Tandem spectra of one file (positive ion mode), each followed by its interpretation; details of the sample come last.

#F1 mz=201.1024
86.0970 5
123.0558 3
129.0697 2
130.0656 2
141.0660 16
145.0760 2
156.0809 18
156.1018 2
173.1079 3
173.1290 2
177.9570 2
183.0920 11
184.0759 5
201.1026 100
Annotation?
The ion is C12H13N2O+. Estimated probability 0.98. Elutes at 148 s.
Peak formulas, by exact mass: m/z 123.0558 C6H7N2O+ loss of C6H6; m/z 129.0697 C10H9+ loss of C2H4N2O; m/z 130.0656 C9H8N+ loss of C3H5NO; m/z 145.0760 C9H9N2+ loss of C3H4O; m/z 156.0809 C11H10N+ loss of CH3NO; m/z 173.1079 C11H13N2+ loss of CO; m/z 183.0920 C12H11N2+ loss of H2O; m/z 184.0759 C12H10NO+ loss of NH3; m/z 201.1026 precursor

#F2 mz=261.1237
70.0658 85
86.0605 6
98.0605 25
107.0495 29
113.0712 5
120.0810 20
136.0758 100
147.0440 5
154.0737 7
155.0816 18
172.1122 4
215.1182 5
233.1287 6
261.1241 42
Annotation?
Putatively cyclo(tyrosyl-prolyl) (C14H16N2O3, [M+H]+): N12CCCC1C(O)=NC(Cc1ccc(O)cc1)C2=O. Class: Organic acids and derivatives / Carboxylic acids and derivatives. Elutes at 148 s.
Peak formulas, by exact mass: m/z 70.0658 C4H8N+ pyrrolinium (proline/pyrrolidine immonium); m/z 98.0605 C5H8NO+ loss of C9H9NO2; m/z 107.0495 C7H7O+ hydroxybenzyl; m/z 113.0712 C5H9N2O+ loss of C9H8O2; m/z 136.0758 C8H10NO+ tyrosine immonium; m/z 147.0440 C9H7O2+ loss of C5H10N2O; m/z 155.0816 C7H11N2O2+ (*C1N=C(O)C2CCCN2C1=O); m/z 233.1287 C13H17N2O2+ loss of CO; m/z 261.1241 precursor

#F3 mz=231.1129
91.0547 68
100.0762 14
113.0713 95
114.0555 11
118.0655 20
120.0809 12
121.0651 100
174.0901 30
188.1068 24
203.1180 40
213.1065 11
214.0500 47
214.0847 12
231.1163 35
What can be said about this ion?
The ion is C13H15N2O2+. Estimated probability 1.00. Elutes at 148 s.
Chance of each structure for C13H16N2O3 [M+H-H2O]+: 0.13 1-[(2R)-2-hydroxy-2-phenylacetyl]pyrrolidine-2-carboxamide, NC(=O)C1CCCN1C(=O)C(O)c1ccccc1; 0.87 none of these
Peak formulas, by exact mass: m/z 91.0547 C7H7+ loss of C6H8N2O2; m/z 100.0762 C5H10NO+ loss of C8H5NO; m/z 113.0713 C5H9N2O+ loss of C8H6O; m/z 114.0555 C5H8NO2+ loss of C8H7N; m/z 118.0655 C8H8N+ loss of C5H7NO2; m/z 120.0809 C8H10N+ loss of C5H5NO2; m/z 121.0651 C8H9O+ loss of C5H6N2O; m/z 188.1068 C12H14NO+ loss of HNCO; m/z 203.1180 C12H15N2O+ loss of CO

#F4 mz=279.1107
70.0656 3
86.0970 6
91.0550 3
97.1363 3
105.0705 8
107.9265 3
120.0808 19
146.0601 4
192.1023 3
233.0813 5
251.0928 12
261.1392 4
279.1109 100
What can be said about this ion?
The ion is C15H16N2NaO2+. This ion alone may not settle the call. Estimated probability 0.97. Elutes at 147 s.
Peak formulas, by exact mass: m/z 70.0656 C4H8N+; m/z 86.0970 C5H12N+ loss of C10H4NNaO2; m/z 91.0550 C7H7+ loss of C8H9N2NaO2; m/z 105.0705 C8H9+ loss of C7H7N2NaO2; m/z 120.0808 C8H10N+ loss of C7H6NNaO2; m/z 146.0601 C9H8NO+ loss of C6H8NNaO; m/z 192.1023 C11H14NO2+ loss of C4H2NNa; m/z 233.0813 C14H12NNaO+•; m/z 251.0928 C14H14NNaO2+•; m/z 279.1109 precursor

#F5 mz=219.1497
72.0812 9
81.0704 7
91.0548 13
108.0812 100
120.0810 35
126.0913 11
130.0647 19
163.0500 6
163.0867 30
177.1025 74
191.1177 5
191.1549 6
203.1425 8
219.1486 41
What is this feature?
The ion is C13H19N2O+. Estimated probability 0.96. Elutes at 146 s.
Peak formulas, by exact mass: m/z 72.0812 C4H10N+ loss of C9H9NO; m/z 81.0704 C6H9+ loss of C7H10N2O; m/z 91.0548 C7H7+ loss of C6H12N2O; m/z 108.0812 C7H10N+ loss of C6H9NO; m/z 120.0810 C8H10N+ loss of C5H9NO; m/z 126.0913 C7H12NO+ loss of C6H7N; m/z 130.0647 C9H8N+ loss of C4H11NO; m/z 163.0867 C9H11N2O+ loss of C4H8; m/z 177.1025 C10H13N2O+ loss of C3H6; m/z 191.1177 C11H15N2O+ loss of C2H4; m/z 191.1549 C12H19N2+ loss of CO; m/z 219.1486 precursor

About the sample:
Organism or sample type: Bacillus subtilis
Treatment: untreated control
Study: ChemProp2-Xenobiotic Metabolism
Repository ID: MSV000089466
